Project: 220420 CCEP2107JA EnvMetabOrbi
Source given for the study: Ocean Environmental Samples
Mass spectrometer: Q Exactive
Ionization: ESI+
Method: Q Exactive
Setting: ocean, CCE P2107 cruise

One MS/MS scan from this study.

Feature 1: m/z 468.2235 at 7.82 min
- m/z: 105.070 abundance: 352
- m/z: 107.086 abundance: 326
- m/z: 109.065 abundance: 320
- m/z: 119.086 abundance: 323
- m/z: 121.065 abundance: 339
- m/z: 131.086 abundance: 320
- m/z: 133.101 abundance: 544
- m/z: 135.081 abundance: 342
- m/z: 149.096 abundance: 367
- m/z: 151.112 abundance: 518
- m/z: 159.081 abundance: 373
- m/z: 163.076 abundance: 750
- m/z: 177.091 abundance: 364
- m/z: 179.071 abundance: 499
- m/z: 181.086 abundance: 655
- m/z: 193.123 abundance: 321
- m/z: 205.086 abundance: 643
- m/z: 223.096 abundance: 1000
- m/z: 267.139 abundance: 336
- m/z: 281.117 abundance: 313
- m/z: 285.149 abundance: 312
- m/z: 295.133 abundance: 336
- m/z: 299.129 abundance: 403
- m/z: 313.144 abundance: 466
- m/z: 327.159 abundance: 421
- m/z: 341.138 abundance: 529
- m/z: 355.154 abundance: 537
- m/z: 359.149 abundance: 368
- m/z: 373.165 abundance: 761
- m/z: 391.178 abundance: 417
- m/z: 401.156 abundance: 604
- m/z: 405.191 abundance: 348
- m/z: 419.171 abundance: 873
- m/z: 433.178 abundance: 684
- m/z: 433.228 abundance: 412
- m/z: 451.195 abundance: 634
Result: Ion formula C23H34NO9+; adduct and structure open. (p = 1.00).
Annotated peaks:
  105.070 = C8H9+
  107.086 = C8H11+
  109.065 = C7H9O+
  119.086 = C9H11+
  121.065 = C8H9O+
  131.086 = C10H11+
  133.101 = C10H13+
  135.081 = C9H11O+
  149.096 = C10H13O+
  151.112 = C10H15O+
  159.081 = C11H11O+
  163.076 = C10H11O2+
  177.091 = C11H13O2+
  179.071 = C10H11O3+
  181.086 = C10H13O3+
  193.123 = C12H17O2+
  205.086 = C12H13O3+
  223.096 = C12H15O4+
  285.149 = C18H21O3+
  327.159 = C20H23O4+
  341.138 = C20H21O5+
  355.154 = C21H23O5+
  359.149 = C20H23O6+
  373.165 = C21H25O6+ loss of C2H9NO3
  405.191 = C22H29O7+ loss of CH5NO2
  419.171 = C22H27O8+ loss of CH7NO
